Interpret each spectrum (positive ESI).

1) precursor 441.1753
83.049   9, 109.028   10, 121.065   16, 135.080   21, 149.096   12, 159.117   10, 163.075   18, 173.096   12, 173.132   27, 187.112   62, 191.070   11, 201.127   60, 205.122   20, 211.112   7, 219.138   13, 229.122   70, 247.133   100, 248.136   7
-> C21H29O10+; most likely C21H28O10 as [M+H]+. No structure assigned. Confidence 0.98. Elutes at 180 s.
Fragment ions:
- 247.133 C15H19O3+
- 229.122 C15H17O2+
- 219.138 C14H19O2+
- 211.112 C15H15O+
- 205.122 C13H17O2+
- 201.127 C14H17O+
- 191.070 C11H11O3+
- 187.112 C13H15O+
- 173.132 C13H17+
- 173.096 C12H13O+
- 163.075 C10H11O2+
- 159.117 C12H15+
- 149.096 C10H13O+
- 135.080 C9H11O+
- 121.065 C8H9O+
- 109.028 C6H5O2+
- 83.049 C5H7O+

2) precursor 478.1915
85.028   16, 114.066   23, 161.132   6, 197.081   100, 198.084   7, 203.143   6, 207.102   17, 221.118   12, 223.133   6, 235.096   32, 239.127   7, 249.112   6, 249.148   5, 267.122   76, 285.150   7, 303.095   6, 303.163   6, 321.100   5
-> C20H32NO12+; most likely C20H28O12 as [M+NH4]+. No structure assigned. Confidence 0.91. Elutes at 180 s.
Fragment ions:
- 267.122 C14H19O5+
- 249.148 C15H21O3+
- 249.112 C14H17O4+
- 239.127 C13H19O4+
- 235.096 C13H15O4+
- 223.133 C13H19O3+
- 221.118 C13H17O3+
- 207.102 C12H15O3+
- 203.143 C14H19O+
- 197.081 C10H13O4+
- 161.132 C12H17+
- 85.028 C4H5O2+

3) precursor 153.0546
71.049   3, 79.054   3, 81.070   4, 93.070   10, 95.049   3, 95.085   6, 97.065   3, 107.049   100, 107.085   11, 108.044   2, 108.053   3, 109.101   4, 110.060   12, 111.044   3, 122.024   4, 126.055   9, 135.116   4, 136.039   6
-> C8H9O3+; most likely C8H8O3 as [M+H]+. No structure assigned. Confidence 0.99. Elutes at 174 s.
Structure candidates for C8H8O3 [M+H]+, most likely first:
- 4-hydroxyphenylacetic acid, O=C(O)Cc1ccc(O)cc1 0.10
- 3-Hydroxyphenylacetic acid, O=C(O)Cc1cccc(O)c1 0.07
- Phenoxyacetic acid, O=C(O)COc1ccccc1 0.07
- other 0.76
Fragment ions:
- 107.049 C7H7O+
- 81.070 C6H9+

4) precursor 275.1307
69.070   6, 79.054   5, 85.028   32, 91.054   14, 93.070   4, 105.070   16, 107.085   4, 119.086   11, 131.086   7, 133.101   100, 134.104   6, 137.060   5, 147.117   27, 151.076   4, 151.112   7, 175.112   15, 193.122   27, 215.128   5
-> Tentative composition C13H23O4S+. Another ion of the same compound would help confirm this. Confidence 0.60. Elutes at 184 s.
Fragment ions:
- 215.128 C11H19O4+
- 193.122 C12H17O2+
- 175.112 C12H15O+
- 151.112 C10H15O+
- 151.076 C9H11O2+
- 147.117 C11H15+
- 137.060 C8H9O2+
- 133.101 C10H13+
- 131.086 C10H11+
- 119.086 C9H11+
- 107.085 C8H11+
- 105.070 C8H9+
- 93.070 C7H9+
- 91.054 C7H7+
- 85.028 C4H5O2+
- 79.054 C6H7+
- 69.070 C5H9+

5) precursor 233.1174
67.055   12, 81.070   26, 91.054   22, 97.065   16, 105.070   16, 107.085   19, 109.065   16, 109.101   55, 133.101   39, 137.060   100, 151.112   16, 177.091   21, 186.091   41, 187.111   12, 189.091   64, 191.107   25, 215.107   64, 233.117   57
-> The ion is C14H17O3+. Confidence 1.00. Elutes at 194 s.
Fragment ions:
- 233.117 C14H17O3+ precursor
- 215.107 C14H15O2+
- 191.107 C12H15O2+
- 189.091 C12H13O2+
- 187.111 C13H15O+
- 177.091 C11H13O2+
- 151.112 C10H15O+
- 137.060 C8H9O2+
- 133.101 C10H13+
- 109.101 C8H13+
- 109.065 C7H9O+
- 107.085 C8H11+
- 105.070 C8H9+
- 97.065 C6H9O+
- 91.054 C7H7+
- 81.070 C6H9+
- 67.055 C5H7+

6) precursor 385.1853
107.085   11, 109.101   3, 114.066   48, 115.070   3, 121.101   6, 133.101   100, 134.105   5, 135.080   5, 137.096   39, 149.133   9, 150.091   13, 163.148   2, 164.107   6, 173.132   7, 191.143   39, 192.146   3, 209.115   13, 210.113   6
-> C19H29O8+; most likely C19H28O8 as [M+H]+. No structure assigned. Confidence 0.91. Elutes at 188 s.
Structure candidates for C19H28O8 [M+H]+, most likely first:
- CC1=CC(=O)CC(C)(C)C1C=CC(C)OC1OC(C(=O)O)C(O)C(O)C1O (in silico) 0.13
- other 0.87
Fragment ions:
- 191.143 C13H19O+
- 173.132 C13H17+
- 149.133 C11H17+
- 137.096 C9H13O+
- 135.080 C9H11O+
- 133.101 C10H13+
- 121.101 C9H13+
- 107.085 C8H11+

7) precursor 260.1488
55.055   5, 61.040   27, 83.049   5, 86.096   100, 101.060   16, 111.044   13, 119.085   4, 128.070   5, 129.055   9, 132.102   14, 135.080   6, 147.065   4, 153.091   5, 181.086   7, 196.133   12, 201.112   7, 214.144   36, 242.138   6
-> C12H22NO5+; most likely C12H21NO5 as [M+H]+. No structure assigned. Confidence 0.99. Elutes at 178 s.
Structure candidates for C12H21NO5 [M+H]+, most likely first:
- 6-[(1-carboxy-3-methylbutyl)amino]-6-oxohexanoic acid, CC(C)CC(NC(=O)CCCCC(=O)O)C(=O)O (in silico) 0.05
- CCC(C)C(NC(=O)CCCCC(=O)O)C(=O)O (in silico) 0.05
- other 0.90
Fragment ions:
- 242.138 C12H20NO4+
- 214.144 C11H20NO3+
- 201.112 C10H17O4+
- 196.133 C11H18NO2+
- 181.086 C10H13O3+
- 153.091 C9H13O2+
- 147.065 C6H11O4+
- 135.080 C9H11O+
- 132.102 C6H14NO2+
- 129.055 C6H9O3+
- 128.070 C6H10NO2+
- 111.044 C6H7O2+
- 101.060 C5H9O2+
- 86.096 C5H12N+
- 83.049 C5H7O+
- 55.055 C4H7+

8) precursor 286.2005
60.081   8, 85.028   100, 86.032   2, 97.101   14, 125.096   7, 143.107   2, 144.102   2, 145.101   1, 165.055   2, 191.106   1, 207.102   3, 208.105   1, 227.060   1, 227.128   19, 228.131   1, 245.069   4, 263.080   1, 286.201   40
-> Tentative composition C15H28NO4+. Confidence 0.82. Elutes at 193 s.
Fragment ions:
- 286.201 C15H28NO4+ precursor
- 227.128 C12H19O4+
- 125.096 C8H13O+
- 97.101 C7H13+
- 85.028 C4H5O2+
- 60.081 C3H10N+

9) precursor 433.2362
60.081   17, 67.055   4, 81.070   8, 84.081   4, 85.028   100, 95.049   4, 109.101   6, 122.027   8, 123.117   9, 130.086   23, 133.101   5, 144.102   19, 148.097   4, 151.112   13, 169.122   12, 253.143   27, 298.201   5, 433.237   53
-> C20H37N2O6S+; most likely C20H36N2O6S as [M+H]+. No structure assigned. Confidence 0.93. Elutes at 181 s.
Structure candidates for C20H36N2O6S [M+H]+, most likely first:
- CCCCCC=CC(CC(=O)OC(CC(=O)[O-])C[N+](C)(C)C)SCC(N)C(=O)O (in silico) 0.14
- CCCCCC=CC(CC(=O)OC(CCC(=O)[O-])[N+](C)(C)C)SCC(N)C(=O)O (in silico) 0.03
- other 0.83
Fragment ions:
- 433.237 C20H37N2O6S+ precursor
- 298.201 C16H28NO4+
- 253.143 C14H21O4+
- 169.122 C10H17O2+
- 151.112 C10H15O+
- 144.102 C7H14NO2+
- 133.101 C10H13+
- 130.086 C6H12NO2+
- 123.117 C9H15+
- 122.027 C3H8NO2S+
- 109.101 C8H13+
- 85.028 C4H5O2+
- 84.081 C5H10N+
- 81.070 C6H9+
- 67.055 C5H7+
- 60.081 C3H10N+

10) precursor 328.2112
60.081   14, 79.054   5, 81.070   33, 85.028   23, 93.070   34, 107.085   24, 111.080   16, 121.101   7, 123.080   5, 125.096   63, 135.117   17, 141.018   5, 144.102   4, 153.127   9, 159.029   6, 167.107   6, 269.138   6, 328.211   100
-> The ion is C17H30NO5+. Confidence 0.98. Elutes at 189 s.
Fragment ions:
- 328.211 C17H30NO5+ precursor
- 269.138 C14H21O5+
- 167.107 C10H15O2+
- 159.029 C6H7O5+
- 153.127 C10H17O+
- 144.102 C7H14NO2+
- 141.018 C6H5O4+
- 135.117 C10H15+
- 125.096 C8H13O+
- 123.080 C8H11O+
- 121.101 C9H13+
- 111.080 C7H11O+
- 107.085 C8H11+
- 93.070 C7H9+
- 85.028 C4H5O2+
- 81.070 C6H9+
- 79.054 C6H7+
- 60.081 C3H10N+

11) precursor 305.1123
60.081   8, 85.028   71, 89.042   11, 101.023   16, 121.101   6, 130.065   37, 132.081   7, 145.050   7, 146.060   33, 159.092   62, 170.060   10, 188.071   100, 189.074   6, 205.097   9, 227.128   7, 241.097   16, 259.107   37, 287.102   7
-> Level 3: C15H16N2O5 | [M+H]+ | 2-(3-carboxypropanoylamino)-3-indol-3-ylpropanoic acid or isomer | O=C(O)CCC(O)=NC(Cc1c[nH]c2ccccc12)C(=O)O. Elutes at 177 s.
Fragment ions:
- 287.102 C15H15N2O4+
- 259.107 C14H15N2O3+
- 241.097 C14H13N2O2+
- 205.097 C11H13N2O2+
- 188.071 C11H10NO2+
- 170.060 C11H8NO+
- 159.092 C10H11N2+
- 146.060 C9H8NO+
- 132.081 C9H10N+
- 130.065 C9H8N+
- 101.023 C4H5O3+

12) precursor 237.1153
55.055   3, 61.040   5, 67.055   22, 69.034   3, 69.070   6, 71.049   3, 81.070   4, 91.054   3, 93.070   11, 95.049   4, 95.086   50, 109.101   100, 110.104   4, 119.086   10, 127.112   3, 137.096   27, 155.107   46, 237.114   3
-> C10H21O4S+; most likely C10H20O4S as [M+H]+. No structure assigned. Confidence 0.93. Elutes at 179 s.
Structure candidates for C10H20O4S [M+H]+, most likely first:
- C[S+]([O-])CCCCCCC(O)CC(=O)O (in silico) 0.07
- C[S+]([O-])CCCCCC(O)CCC(=O)O (in silico) 0.04
- other 0.89
Fragment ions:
- 237.114 C10H21O4S+ precursor
- 155.107 C9H15O2+
- 137.096 C9H13O+
- 119.086 C9H11+
- 109.101 C8H13+
- 95.086 C7H11+
- 93.070 C7H9+
- 81.070 C6H9+
- 69.070 C5H9+
- 67.055 C5H7+

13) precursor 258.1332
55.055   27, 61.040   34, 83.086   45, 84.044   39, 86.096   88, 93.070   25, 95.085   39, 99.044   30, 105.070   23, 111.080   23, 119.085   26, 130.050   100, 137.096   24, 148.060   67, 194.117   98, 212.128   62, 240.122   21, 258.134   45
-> C12H20NO5+; most likely C12H19NO5 as [M+H]+. No structure assigned. Confidence 0.97. Elutes at 181 s.
Structure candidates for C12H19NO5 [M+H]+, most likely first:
- 2-[[(E)-hept-2-enoyl]amino]pentanedioic acid, CCCCC=CC(=O)NC(CCC(=O)O)C(=O)O 0.18
- CCC(C)C(NC(=O)CC=CCC(=O)O)C(=O)O (in silico) 0.03
- other 0.79
Fragment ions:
- 258.134 C12H20NO5+ precursor
- 240.122 C12H18NO4+
- 212.128 C11H18NO3+
- 194.117 C11H16NO2+
- 148.060 C5H10NO4+
- 137.096 C9H13O+
- 130.050 C5H8NO3+
- 119.085 C9H11+
- 111.080 C7H11O+
- 105.070 C8H9+
- 99.044 C5H7O2+
- 95.085 C7H11+
- 93.070 C7H9+
- 86.096 C5H12N+
- 84.044 C4H6NO+
- 83.086 C6H11+
- 55.055 C4H7+

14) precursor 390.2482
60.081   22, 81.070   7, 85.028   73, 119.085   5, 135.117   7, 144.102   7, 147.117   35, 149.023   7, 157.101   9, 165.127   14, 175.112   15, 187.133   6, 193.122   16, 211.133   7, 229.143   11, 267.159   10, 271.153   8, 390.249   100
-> C19H36NO7+; most likely C19H35NO7 as [M+H]+. No structure assigned. Confidence 0.98. Elutes at 188 s.
Fragment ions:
- 390.249 C19H36NO7+ precursor
- 271.153 C14H23O5+
- 229.143 C12H21O4+
- 211.133 C12H19O3+
- 193.122 C12H17O2+
- 187.133 C10H19O3+
- 175.112 C12H15O+
- 165.127 C11H17O+
- 157.101 C12H13+
- 149.023 C8H5O3+
- 147.117 C11H15+
- 144.102 C7H14NO2+
- 135.117 C10H15+
- 119.085 C9H11+
- 85.028 C4H5O2+
- 81.070 C6H9+
- 60.081 C3H10N+

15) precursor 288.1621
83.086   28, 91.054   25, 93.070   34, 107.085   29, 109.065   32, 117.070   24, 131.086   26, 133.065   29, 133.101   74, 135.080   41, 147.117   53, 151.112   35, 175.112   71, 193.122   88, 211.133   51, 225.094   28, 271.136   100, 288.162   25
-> Level 4: C14H26NO3S+. Elutes at 191 s.
Fragment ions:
- 288.162 C14H26NO3S+ precursor
- 271.136 C14H23O3S+
- 225.094 C12H17O2S+
- 211.133 C12H19O3+
- 193.122 C12H17O2+
- 175.112 C12H15O+
- 151.112 C10H15O+
- 147.117 C11H15+
- 135.080 C9H11O+
- 133.101 C10H13+
- 133.065 C9H9O+
- 131.086 C10H11+
- 117.070 C9H9+
- 109.065 C7H9O+
- 107.085 C8H11+
- 93.070 C7H9+
- 91.054 C7H7+
- 83.086 C6H11+

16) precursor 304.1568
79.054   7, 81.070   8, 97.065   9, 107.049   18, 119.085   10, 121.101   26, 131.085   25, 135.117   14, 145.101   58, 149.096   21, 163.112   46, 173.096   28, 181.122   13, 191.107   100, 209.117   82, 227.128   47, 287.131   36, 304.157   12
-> The ion is best explained as C14H26NO4S+. Elutes at 193 s.
Fragment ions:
- 304.157 C14H26NO4S+ precursor
- 287.131 C14H23O4S+
- 227.128 C12H19O4+
- 209.117 C12H17O3+
- 191.107 C12H15O2+
- 181.122 C11H17O2+
- 173.096 C12H13O+
- 163.112 C11H15O+
- 149.096 C10H13O+
- 145.101 C11H13+
- 135.117 C10H15+
- 131.085 C10H11+
- 121.101 C9H13+
- 119.085 C9H11+
- 107.049 C7H7O+
- 97.065 C6H9O+
- 81.070 C6H9+
- 79.054 C6H7+

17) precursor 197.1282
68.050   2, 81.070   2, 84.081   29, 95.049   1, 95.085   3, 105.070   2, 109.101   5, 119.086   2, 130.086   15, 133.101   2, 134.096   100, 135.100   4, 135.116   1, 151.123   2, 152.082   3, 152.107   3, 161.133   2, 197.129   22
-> The ion is C10H17N2O2+. Likely class: Carboxylic acids and derivatives. Confidence 0.97. Elutes at 184 s.
Fragment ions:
- 197.129 C10H17N2O2+ precursor
- 134.096 C9H12N+
- 130.086 C6H12NO2+
- 109.101 C8H13+
- 84.081 C5H10N+

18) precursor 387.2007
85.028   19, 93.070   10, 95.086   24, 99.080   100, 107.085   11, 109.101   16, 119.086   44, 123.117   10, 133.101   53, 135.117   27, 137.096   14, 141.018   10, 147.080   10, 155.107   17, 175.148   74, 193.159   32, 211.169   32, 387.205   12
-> The ion is C19H31O8+. Confidence 0.99. Elutes at 174 s.
Fragment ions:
- 387.205 C19H31O8+ precursor
- 211.169 C13H23O2+
- 193.159 C13H21O+
- 175.148 C13H19+
- 155.107 C9H15O2+
- 147.080 C10H11O+
- 141.018 C6H5O4+
- 137.096 C9H13O+
- 135.117 C10H15+
- 133.101 C10H13+
- 123.117 C9H15+
- 119.086 C9H11+
- 109.101 C8H13+
- 107.085 C8H11+
- 99.080 C6H11O+
- 95.086 C7H11+
- 93.070 C7H9+
- 85.028 C4H5O2+

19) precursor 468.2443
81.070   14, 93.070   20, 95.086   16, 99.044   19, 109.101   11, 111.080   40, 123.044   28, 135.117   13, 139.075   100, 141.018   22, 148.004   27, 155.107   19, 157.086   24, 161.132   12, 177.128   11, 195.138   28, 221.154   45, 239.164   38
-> The ion is C20H38NO11+. Confidence 0.99. Elutes at 194 s.
Fragment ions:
- 239.164 C14H23O3+
- 221.154 C14H21O2+
- 195.138 C12H19O2+
- 177.128 C12H17O+
- 161.132 C12H17+
- 157.086 C8H13O3+
- 155.107 C9H15O2+
- 141.018 C6H5O4+
- 139.075 C8H11O2+
- 135.117 C10H15+
- 123.044 C7H7O2+
- 111.080 C7H11O+
- 109.101 C8H13+
- 99.044 C5H7O2+
- 95.086 C7H11+
- 93.070 C7H9+
- 81.070 C6H9+

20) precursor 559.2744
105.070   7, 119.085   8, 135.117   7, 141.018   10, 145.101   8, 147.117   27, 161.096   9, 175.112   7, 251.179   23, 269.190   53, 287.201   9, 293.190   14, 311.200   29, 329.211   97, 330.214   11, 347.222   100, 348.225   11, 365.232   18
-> C27H43O12+; most likely C27H42O12 as [M+H]+. No structure assigned. Confidence 0.95. Elutes at 184 s.
Fragment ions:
- 365.232 C21H33O5+
- 347.222 C21H31O4+
- 329.211 C21H29O3+
- 293.190 C21H25O+
- 287.201 C19H27O2+
- 269.190 C19H25O+
- 251.179 C19H23+
- 175.112 C12H15O+
- 161.096 C11H13O+
- 147.117 C11H15+
- 145.101 C11H13+
- 141.018 C6H5O4+
- 135.117 C10H15+
- 119.085 C9H11+
- 105.070 C8H9+

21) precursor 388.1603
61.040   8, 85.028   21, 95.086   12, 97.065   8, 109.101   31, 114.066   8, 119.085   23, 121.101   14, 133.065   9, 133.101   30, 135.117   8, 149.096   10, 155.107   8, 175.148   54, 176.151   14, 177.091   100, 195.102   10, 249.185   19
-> C17H26NO9+; most likely C17H22O9 as [M+NH4]+. No structure assigned. Confidence 0.98. Elutes at 183 s.
Fragment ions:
- 195.102 C11H15O3+
- 177.091 C11H13O2+
- 175.148 C13H19+
- 155.107 C9H15O2+
- 149.096 C10H13O+
- 135.117 C10H15+
- 133.101 C10H13+
- 133.065 C9H9O+
- 121.101 C9H13+
- 119.085 C9H11+
- 109.101 C8H13+
- 97.065 C6H9O+
- 95.086 C7H11+
- 85.028 C4H5O2+

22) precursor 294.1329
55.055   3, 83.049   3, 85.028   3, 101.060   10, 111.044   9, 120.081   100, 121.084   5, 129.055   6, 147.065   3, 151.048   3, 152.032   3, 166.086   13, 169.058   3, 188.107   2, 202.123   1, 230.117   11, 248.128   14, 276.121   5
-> C15H20NO5+; most likely C15H19NO5 as [M+H]+. No structure assigned. Likely class: Carboxylic acids and derivatives. Confidence 1.00. Elutes at 188 s.
Structure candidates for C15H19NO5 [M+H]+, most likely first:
- 6-[(1-carboxy-2-phenylethyl)amino]-6-oxohexanoic acid, O=C(O)CCCCC(=O)NC(Cc1ccccc1)C(=O)O (in silico) 0.22
- other 0.78
Fragment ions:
- 248.128 C14H18NO3+
- 230.117 C14H16NO2+
- 166.086 C9H12NO2+
- 129.055 C6H9O3+
- 120.081 C8H10N+
- 111.044 C6H7O2+
- 101.060 C5H9O2+

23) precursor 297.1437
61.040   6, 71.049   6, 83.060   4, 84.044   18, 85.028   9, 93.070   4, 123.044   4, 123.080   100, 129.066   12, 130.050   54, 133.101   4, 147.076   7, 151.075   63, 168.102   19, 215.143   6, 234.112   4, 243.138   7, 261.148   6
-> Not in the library, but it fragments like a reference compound (CC=CC=CC(=O)NC(CCC(N)=O)C(=O)O) offset by +56.0262 = +C3H4O. 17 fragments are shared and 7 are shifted. Likely C14H20N2O5, observed as [M+H]+. Treat the relationship as a lead only. Elutes at 195 s.
Fragment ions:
- 168.102 C9H14NO2+
- 151.075 C9H11O2+
- 147.076 C5H11N2O3+
- 130.050 C5H8NO3+
- 129.066 C5H9N2O2+
- 123.080 C8H11O+
- 123.044 C7H7O2+
- 85.028 C4H5O2+
- 84.044 C4H6NO+
- 83.060 C4H7N2+
- 71.049 C4H7O+

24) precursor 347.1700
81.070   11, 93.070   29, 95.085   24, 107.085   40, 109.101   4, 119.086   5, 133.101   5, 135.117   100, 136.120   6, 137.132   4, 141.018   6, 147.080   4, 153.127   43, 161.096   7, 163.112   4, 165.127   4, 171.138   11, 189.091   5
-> C16H27O8+; most likely C16H26O8 as [M+H]+. No structure assigned. Confidence 0.79. Elutes at 174 s.
Fragment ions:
- 189.091 C12H13O2+
- 171.138 C10H19O2+
- 165.127 C11H17O+
- 163.112 C11H15O+
- 161.096 C11H13O+
- 153.127 C10H17O+
- 141.018 C6H5O4+
- 137.132 C10H17+
- 135.117 C10H15+
- 133.101 C10H13+
- 119.086 C9H11+
- 107.085 C8H11+
- 95.085 C7H11+
- 93.070 C7H9+
- 81.070 C6H9+

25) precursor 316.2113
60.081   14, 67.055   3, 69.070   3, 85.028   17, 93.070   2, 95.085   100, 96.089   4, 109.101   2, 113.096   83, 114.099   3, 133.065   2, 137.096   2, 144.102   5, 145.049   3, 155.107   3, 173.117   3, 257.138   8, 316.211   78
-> C16H30NO5+; most likely C16H29NO5 as [M+H]+. No structure assigned. Confidence 0.90. Elutes at 183 s.
Fragment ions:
- 316.211 C16H30NO5+ precursor
- 257.138 C13H21O5+
- 144.102 C7H14NO2+
- 113.096 C7H13O+
- 95.085 C7H11+
- 85.028 C4H5O2+
- 60.081 C3H10N+

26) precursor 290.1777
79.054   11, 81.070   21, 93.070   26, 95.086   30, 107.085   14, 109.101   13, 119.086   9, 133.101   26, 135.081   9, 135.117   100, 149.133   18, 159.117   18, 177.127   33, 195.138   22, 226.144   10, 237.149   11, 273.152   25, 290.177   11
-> The ion is C14H28NO3S+. Confidence 0.98. Elutes at 193 s.
Fragment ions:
- 290.177 C14H28NO3S+ precursor
- 273.152 C14H25O3S+
- 226.144 C12H20NO3+
- 195.138 C12H19O2+
- 177.127 C12H17O+
- 159.117 C12H15+
- 149.133 C11H17+
- 135.117 C10H15+
- 135.081 C9H11O+
- 133.101 C10H13+
- 119.086 C9H11+
- 109.101 C8H13+
- 107.085 C8H11+
- 95.086 C7H11+
- 93.070 C7H9+
- 81.070 C6H9+
- 79.054 C6H7+

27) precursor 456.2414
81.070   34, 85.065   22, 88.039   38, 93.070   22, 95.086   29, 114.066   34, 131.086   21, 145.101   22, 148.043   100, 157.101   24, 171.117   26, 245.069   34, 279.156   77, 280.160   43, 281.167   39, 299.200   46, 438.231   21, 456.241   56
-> The ion is C23H38NO6S+. Confidence 0.98. Elutes at 193 s.
Fragment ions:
- 456.241 C23H38NO6S+ precursor
- 438.231 C23H36NO5S+
- 299.200 C20H27O2+
- 245.069 C13H11NO4+•
- 171.117 C13H15+
- 157.101 C12H13+
- 148.043 C5H10NO2S+
- 145.101 C11H13+
- 131.086 C10H11+
- 95.086 C7H11+
- 93.070 C7H9+
- 88.039 C3H6NO2+
- 85.065 C5H9O+
- 81.070 C6H9+

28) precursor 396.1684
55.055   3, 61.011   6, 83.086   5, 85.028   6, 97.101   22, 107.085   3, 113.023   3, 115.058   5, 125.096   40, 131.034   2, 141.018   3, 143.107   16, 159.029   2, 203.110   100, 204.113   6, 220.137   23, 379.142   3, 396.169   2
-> Tentative composition C16H30NO8S+. Confidence 0.78. Elutes at 180 s.
Fragment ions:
- 396.169 C16H30NO8S+ precursor
- 220.137 C10H22NO2S+
- 203.110 C10H19O2S+
- 143.107 C8H15O2+
- 125.096 C8H13O+
- 115.058 C6H11S+
- 97.101 C7H13+
- 85.028 C4H5O2+
- 83.086 C6H11+
- 61.011 C2H5S+

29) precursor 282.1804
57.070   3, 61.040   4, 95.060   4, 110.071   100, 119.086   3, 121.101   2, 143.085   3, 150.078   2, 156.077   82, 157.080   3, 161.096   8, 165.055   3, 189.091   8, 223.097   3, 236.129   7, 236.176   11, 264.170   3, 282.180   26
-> [M+H]+ of C14H23N3O3; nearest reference CCCCCCCC(=O)NC(Cc1c[nH]cn1)C(=O)O, or a close isomer. Could also be His-C8:0 (CCCCCCCC(=O)NC(Cc1ncc[nH]1)C(=O)O). Elutes at 189 s.
Fragment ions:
- 282.180 C14H24N3O3+ precursor
- 264.170 C14H22N3O2+
- 236.176 C13H22N3O+
- 189.091 C12H13O2+
- 161.096 C11H13O+
- 156.077 C6H10N3O2+
- 143.085 C11H11+
- 121.101 C9H13+
- 119.086 C9H11+
- 110.071 C5H8N3+
- 95.060 C5H7N2+
- 57.070 C4H9+

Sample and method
Organism or sample type: Homo sapiens
Mass spectrometer: Q Exactive
Study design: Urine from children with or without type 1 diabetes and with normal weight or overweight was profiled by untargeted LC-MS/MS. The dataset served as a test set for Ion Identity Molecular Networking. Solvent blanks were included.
Method: C18 RP-UHPLC, positive mode, Q Exactive
Material: urine
Clinical group: no diabetes, overweight
Title: IIN - Seed Urine Data
Tags: Urine, Diabetes, Human
MassIVE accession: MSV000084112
